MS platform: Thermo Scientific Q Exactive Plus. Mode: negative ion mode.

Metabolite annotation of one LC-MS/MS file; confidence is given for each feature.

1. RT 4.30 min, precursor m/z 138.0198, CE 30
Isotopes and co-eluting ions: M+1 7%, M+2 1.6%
- dominant, > 30 %: 66.035 [C4H4N- (loss of C2O3)]	94.030 [C5H4NO- (loss of CO2)]
- intermediate, 5–30 %: 65.896	135.929
Annotation: Likely formula C6H5NO3 ([M-H]-, ion C6H4NO3-).
Possible structures for C6H5NO3 [M-H]- (probability): 3-hydroxypicolinic acid, O=C(O)c1ncccc1O: 0.36 | 6-hydroxynicotinate, O=C(O)c1ccc(=O)[nH]c1: 0.03 | 5-Hydroxynicotinic acid, O=C(O)c1cncc(O)c1: 0.03 | other: 0.58

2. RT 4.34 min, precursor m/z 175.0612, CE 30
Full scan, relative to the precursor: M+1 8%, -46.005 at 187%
- dominant, > 30 %: 85.066 [C5H9O- (loss of C2H2O4)]	113.061 [C6H9O2- (loss of CH2O3)]	115.040 [C5H7O3- (loss of C2H4O2)]	175.061 [precursor]
- intermediate, 5–30 %: 59.014 [C2H3O2- acetate or sugar cross-ring ion]	87.009	101.024	118.966	131.071 [C6H11O3- (loss of CO2)]	146.961	157.051 [C7H9O4- (loss of H2O)]
- minor, ≤ 5 %: 73.030	116.043
Annotation: [M-H]-, C7H12O5, CC(C)C(O)(CC(=O)O)C(=O)O, 2-Isopropylmalic acid [level 2] Regioisomers cannot be ruled out by MS2. Belongs to Fatty Acyls.

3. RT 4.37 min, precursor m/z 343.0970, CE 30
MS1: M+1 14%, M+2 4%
- dominant, > 30 %: 248.117 [C13H16N2O3-•]	263.140 [C14H19N2O3- (loss of SO3)]	343.097 [precursor]
- intermediate, 5–30 %: 247.109 [C13H15N2O3- (loss of CH4O3S)]	264.144
- minor, ≤ 5 %: 79.957
Annotation: Likely formula C14H20N2O6S ([M-H]-, ion C14H19N2O6S-).
Possible structures for C14H20N2O6S [M-H]- (probability): COc1cc(C=CC(O)=NCCCCN)ccc1OS(=O)(=O)O: 0.24 | other: 0.76

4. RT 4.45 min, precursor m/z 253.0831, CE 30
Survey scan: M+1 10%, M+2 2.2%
- dominant, > 30 %: 94.030 [C5H4NO-]	209.093 [C10H13N2O3- (loss of CO2)]
- intermediate, 5–30 %: 114.056 [C5H8NO2-]	124.040 [C6H6NO2-]	253.083 [precursor]
Annotation: Likely formula C11H14N2O5 ([M-H]-, ion C11H13N2O5-). Class: Carboxylic acids and derivatives.

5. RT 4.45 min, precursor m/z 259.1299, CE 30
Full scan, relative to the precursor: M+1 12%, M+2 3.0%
- dominant, > 30 %: 128.035 [C5H6NO3-]	130.087 [C6H12NO2-]	179.035
- intermediate, 5–30 %: 135.045 [C8H7O2-]	197.129 [C10H17N2O2- (loss of CH2O3)]	223.108 [C11H15N2O3- (loss of 2 H2O)]	241.120 [C11H17N2O4- (loss of H2O)]	259.129 [precursor]
Annotation: Ion formula C11H19N2O5-; adduct and structure open. Class: Carboxylic acids and derivatives.

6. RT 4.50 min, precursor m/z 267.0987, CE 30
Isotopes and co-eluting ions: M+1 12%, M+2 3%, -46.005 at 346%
- dominant, > 30 %: 94.030 [C5H4NO-]	223.109 [C11H15N2O3- (loss of CO2)]
- intermediate, 5–30 %: 128.072 [C6H10NO2-]	145.062 [C5H9N2O3-]	267.099 [precursor]
- minor, ≤ 5 %: 224.112
Annotation: Ion formula C12H15N2O5-; adduct and structure open. Class: Carboxylic acids and derivatives.

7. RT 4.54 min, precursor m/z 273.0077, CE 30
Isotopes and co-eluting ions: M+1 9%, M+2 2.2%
- dominant, > 30 %: 193.050 [C10H9O4- (loss of SO3)]
- intermediate, 5–30 %: 96.960 [HO4S-]	134.037 [C8H6O2-•]	149.061 [C9H9O2-]	178.027 [C9H6O4-•]	273.007 [precursor]
- minor, ≤ 5 %: 194.054
Annotation: Likely formula C10H10O7S ([M-H]-, ion C10H9O7S-). Class: Cinnamic acids and derivatives.
Possible structures for C10H10O7S [M-H]- (probability): ferulic acid 4-sulfate, COc1cc(C=CC(=O)O)ccc1OS(=O)(=O)O: 0.48 | Isoferulic acid 3-sulfate, COc1ccc(C=CC(=O)O)cc1OS(=O)(=O)O: 0.09 | other: 0.43

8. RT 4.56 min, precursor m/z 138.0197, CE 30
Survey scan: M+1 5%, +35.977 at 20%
- dominant, > 30 %: 66.035 [C4H4N- (loss of C2O3)]	94.030 [C5H4NO- (loss of CO2)]
- intermediate, 5–30 %: 78.014	83.040
Annotation: Likely formula C6H5NO3 ([M-H]-, ion C6H4NO3-).
Possible structures for C6H5NO3 [M-H]- (probability): 3-hydroxypicolinic acid, O=C(O)c1ncccc1O: 0.41 | 5-oxo-4H-pyridine-3-carboxylic acid, O=C1C=NC=C(C(=O)O)C1: 0.05 | 6-hydroxynicotinate, O=C(O)c1ccc(=O)[nH]c1: 0.04 | 5-Hydroxypicolinic acid, O=C(O)c1ccc(O)cn1: 0.03 | other: 0.47

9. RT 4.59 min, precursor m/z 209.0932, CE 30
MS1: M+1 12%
- dominant, > 30 %: 94.030 [C5H4NO-]
- intermediate, 5–30 %: 66.035 [C4H4N-]	114.056 [C5H8NO2- (loss of C5H5NO)]	209.093 [precursor]
Annotation: Likely formula C10H14N2O3 ([M-H]-, ion C10H13N2O3-).
Possible structures for C10H14N2O3 [M-H]- (probability): NC(CCCn1cccc1C=O)C(=O)O (in silico): 0.15 | other: 0.85

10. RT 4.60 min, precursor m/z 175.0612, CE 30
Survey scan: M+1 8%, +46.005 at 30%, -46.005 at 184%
- dominant, > 30 %: 85.066 [C5H9O- (loss of C2H2O4)]	113.061 [C6H9O2- (loss of CH2O3)]	115.040 [C5H7O3- (loss of C2H4O2)]	175.061 [precursor]
- intermediate, 5–30 %: 59.014 [C2H3O2- acetate or sugar cross-ring ion]	93.034	101.024	131.071 [C6H11O3- (loss of CO2)]	146.961	157.051 [C7H9O4- (loss of H2O)]
- minor, ≤ 5 %: 73.029
Annotation: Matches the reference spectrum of 2-Isopropylmalic acid. Formula C7H12O5, ion [M-H]-, structure CC(C)C(O)(CC(=O)O)C(=O)O. Belongs to Lipids and lipid-like molecules > Fatty Acyls.

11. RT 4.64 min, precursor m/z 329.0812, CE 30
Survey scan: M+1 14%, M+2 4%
- dominant, > 30 %: 249.124 [C13H17N2O3- (loss of SO3)]	329.081 [precursor]
- intermediate, 5–30 %: 67.976	135.045 [C8H7O2-]	250.128
- minor, ≤ 5 %: 67.980
Annotation: Likely formula C13H18N2O6S ([M-H]-, ion C13H17N2O6S-).
Possible structures for C13H18N2O6S [M-H]- (probability): NCCCCN=C(O)C=Cc1ccc(O)c(OS(=O)(=O)O)c1: 0.13 | other: 0.87

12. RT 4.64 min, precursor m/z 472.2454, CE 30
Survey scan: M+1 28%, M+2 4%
- dominant, > 30 %: 472.245 [precursor]
- intermediate, 5–30 %: 121.029 [C7H5O2-]	308.198 [C16H26N3O3-]	350.207 [C18H28N3O4-]
- minor, ≤ 5 %: 58.030 [C2H4NO-]	115.088 [C5H11N2O-]	137.062 [C8H9O2-]	144.853	163.040 [C9H7O3-]	186.162 [C9H20N3O-]	228.173 [C11H22N3O2-]	292.858	334.727	343.909
Annotation: Ion formula C25H34N3O6-; adduct and structure open. Class: Phenols.

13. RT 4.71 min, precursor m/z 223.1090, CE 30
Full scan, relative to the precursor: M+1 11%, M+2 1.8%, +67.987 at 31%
- dominant, > 30 %: 66.035 [C4H4N-]	94.030 [C5H4NO-]
- intermediate, 5–30 %: 138.020 [C6H4NO3- (loss of C5H11N)]	208.037	223.109 [precursor]
- minor, ≤ 5 %: 164.047	179.119 [C10H15N2O- (loss of CO2)]
Annotation: Ion formula C11H15N2O3-; adduct and structure open.

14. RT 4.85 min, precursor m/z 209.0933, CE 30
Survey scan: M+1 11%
- dominant, > 30 %: 66.035 [C4H4N-]
- intermediate, 5–30 %: 94.030 [C5H4NO-]
Annotation: Ion formula C10H13N2O3-; adduct and structure open. Class: Carboxylic acids and derivatives.

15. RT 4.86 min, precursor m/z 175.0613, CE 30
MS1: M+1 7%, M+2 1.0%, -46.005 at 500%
- dominant, > 30 %: 85.066 [C5H9O- (loss of C2H2O4)]	113.061 [C6H9O2- (loss of CH2O3)]	115.040 [C5H7O3- (loss of C2H4O2)]	132.045	175.061 [precursor]
- intermediate, 5–30 %: 72.993	118.966	131.071 [C6H11O3- (loss of CO2)]	146.961	157.050 [C7H9O4- (loss of H2O)]
Annotation: [M-H]- of 2-Isopropylmalic acid (C7H12O5); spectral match. CC(C)C(O)(CC(=O)O)C(=O)O Isomers are not excluded. Class: Fatty Acyls.

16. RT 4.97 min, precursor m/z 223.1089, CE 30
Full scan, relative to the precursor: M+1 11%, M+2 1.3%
- dominant, > 30 %: 66.035 [C4H4N-]	94.030 [C5H4NO-]
- intermediate, 5–30 %: 179.119 [C10H15N2O- (loss of CO2)]	223.109 [precursor]
Annotation: Likely formula C11H16N2O3 ([M-H]-, ion C11H15N2O3-).
Possible structures for C11H16N2O3 [M-H]- (probability): 2-amino-6-(2-formylpyrrol-1-yl)hexanoic acid, NC(CCCCn1cccc1C=O)C(=O)O: 0.11 | other: 0.89

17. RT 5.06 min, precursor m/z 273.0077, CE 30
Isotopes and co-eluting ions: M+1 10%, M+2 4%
- dominant, > 30 %: 193.050 [C10H9O4- (loss of SO3)]
- intermediate, 5–30 %: 96.960 [HO4S-]	134.037 [C8H6O2-•]	149.060 [C9H9O2-]	178.027 [C9H6O4-•]	273.007 [precursor]
Annotation: Likely formula C10H10O7S ([M-H]-, ion C10H9O7S-). Class: Cinnamic acids and derivatives.
Possible structures for C10H10O7S [M-H]- (probability): ferulic acid 4-sulfate, COc1cc(C=CC(=O)O)ccc1OS(=O)(=O)O: 0.48 | Isoferulic acid 3-sulfate, COc1ccc(C=CC(=O)O)cc1OS(=O)(=O)O: 0.09 | other: 0.43

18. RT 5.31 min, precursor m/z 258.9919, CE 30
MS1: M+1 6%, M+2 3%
- dominant, > 30 %: 135.045 [C8H7O2-]	179.035 [C9H7O4- (loss of SO3)]
- intermediate, 5–30 %: 96.960 [HO4S-]	215.082	258.991 [precursor]
Annotation: Likely formula C9H8O7S ([M-H]-, ion C9H7O7S-).

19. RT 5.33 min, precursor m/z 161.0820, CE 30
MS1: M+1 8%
- dominant, > 30 %: 73.029 [C3H5O2- (loss of C4H8O2)]	99.045 [C5H7O2- (loss of C2H6O2)]	117.056 [C5H9O3- (loss of C2H4O)]	161.082 [precursor]
- intermediate, 5–30 %: 59.014 [C2H3O2-]	71.014 [C3H3O2- (loss of C4H10O2)]	71.050 [C4H7O- (loss of C3H6O3)]	94.903	113.025 [C5H5O3- (loss of C2H8O)]	115.040 [C5H7O3- (loss of C2H6O)]	115.076 [C6H11O2- (loss of CH2O2)]
Annotation: Ion formula C7H13O4-; adduct and structure open.

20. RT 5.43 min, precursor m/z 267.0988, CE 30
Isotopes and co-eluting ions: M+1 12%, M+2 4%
- dominant, > 30 %: 94.030 [C5H4NO-]	145.062 [C5H9N2O3-]	223.109 [C11H15N2O3- (loss of CO2)]
- intermediate, 5–30 %: 127.051 [C5H7N2O2-]	128.035 [C5H6NO3-]	267.100 [precursor]
- minor, ≤ 5 %: 128.072 [C6H10NO2-]
Annotation: Likely formula C12H16N2O5 ([M-H]-, ion C12H15N2O5-). Class: Carboxylic acids and derivatives.
Possible structures for C12H16N2O5 [M-H]- (probability): NC(CCCCn1cc(C(=O)O)ccc1=O)C(=O)O: 0.18 | NC(CCCCn1c(C=O)ccc1C(=O)O)C(=O)O (in silico): 0.15 | other: 0.67

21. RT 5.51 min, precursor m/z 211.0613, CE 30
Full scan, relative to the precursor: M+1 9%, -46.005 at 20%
- dominant, > 30 %: 59.014 [C2H3O2-]	151.039 [C8H7O3- (loss of C2H4O2)]	152.012 [C7H4O4-•]	152.048 [C8H8O3-•]	167.035 [C8H7O4- (loss of C2H4O)]	196.038 [C9H8O5-•]	211.061 [precursor]
- intermediate, 5–30 %: 97.023	108.021 [C6H4O2-•]	123.045 [C7H7O2- (loss of C3H4O3)]	135.045 [C8H7O2- (loss of C2H4O3)]	136.853	137.025 [C7H5O3- (loss of C3H6O2)]	140.011 [C6H4O4-•]	141.019 [C6H5O4- (loss of C4H6O)]	149.061 [C9H9O2- (loss of CH2O3)]	150.032 [C8H6O3-•]	167.071 [C9H11O3- (loss of CO2)]	206.911
Annotation: Ion formula C10H11O5-; adduct and structure open. Class: Benzene and substituted derivatives.

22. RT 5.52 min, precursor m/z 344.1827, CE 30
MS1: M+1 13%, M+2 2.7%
- dominant, > 30 %: 116.072 [C5H10NO2-]	309.145 [C15H21N2O5- (loss of H2O + NH3)]	326.172 [C15H24N3O5- (loss of H2O)]	344.181 [precursor]
- intermediate, 5–30 %: 98.024 [C4H4NO2-]	113.036 [C4H5N2O2-]	120.996	124.077 [C7H10NO-]	130.087 [C6H12NO2-]	152.072 [C8H10NO2-]	166.087 [C9H12NO2-]	185.166 [C10H21N2O-]	211.145 [C11H19N2O2-]	221.167 [C13H21N2O-]	229.156 [C11H21N2O3-]	243.172 [C12H23N2O3-]	265.156 [C14H21N2O3- (loss of CH5NO3)]	310.151
- minor, ≤ 5 %: 61.988
Annotation: Likely formula C15H27N3O6 ([M-H]-, ion C15H26N3O6-). Class: Polypeptides.
Possible structures for C15H27N3O6 [M-H]- (probability): Asp-Leu-Val, CC(C)CC(NC(=O)C(N)CC(=O)O)C(=O)NC(C(=O)O)C(C)C: 0.08 | Asp-Val-Ile, CCC(C)C(NC(=O)C(NC(=O)C(N)CC(=O)O)C(C)C)C(=O)O: 0.07 | Asp-Val-Leu, CC(C)CC(NC(=O)C(NC(=O)C(N)CC(=O)O)C(C)C)C(=O)O: 0.06 | Asp-Ile-Val, CCC(C)C(NC(=O)C(N)CC(=O)O)C(=O)NC(C(=O)O)C(C)C: 0.04 | other: 0.75

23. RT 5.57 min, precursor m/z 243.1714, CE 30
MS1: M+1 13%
- dominant, > 30 %: 243.171 [precursor]
- intermediate, 5–30 %: 130.087 [C6H12NO2-]	199.181 [C11H23N2O- (loss of CO2)]
- minor, ≤ 5 %: 82.066 [C5H8N-]	123.045 [C7H7O2-]	163.040	163.059	165.107	199.062
Annotation: Ion formula C12H23N2O3-; adduct and structure open. Class: Carboxylic acids and derivatives.

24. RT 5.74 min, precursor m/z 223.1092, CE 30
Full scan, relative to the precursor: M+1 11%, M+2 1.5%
- dominant, > 30 %: 66.035 [C4H4N-]	94.030 [C5H4NO-]
- intermediate, 5–30 %: 179.118 [C10H15N2O- (loss of CO2)]
Annotation: Likely formula C11H16N2O3 ([M-H]-, ion C11H15N2O3-).
Possible structures for C11H16N2O3 [M-H]- (probability): 2-amino-6-(2-formylpyrrol-1-yl)hexanoic acid, NC(CCCCn1cccc1C=O)C(=O)O: 0.11 | other: 0.89

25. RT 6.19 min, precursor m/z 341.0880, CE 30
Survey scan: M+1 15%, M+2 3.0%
- dominant, > 30 %: 225.077 [C11H13O5-]
- intermediate, 5–30 %: 71.014 [C3H3O2-]	115.003 [C4H3O4-]	151.040 [C8H7O3-]	166.063	226.080
- minor, ≤ 5 %: 165.056 [C9H9O3-]
Annotation: Likely formula C15H18O9 ([M-H]-, ion C15H17O9-).
Possible structures for C15H18O9 [M-H]- (probability): COc1cc(CCC(=O)OC(CC(=O)O)C(=O)O)cc(OC)c1O (in silico): 0.21 | other: 0.79
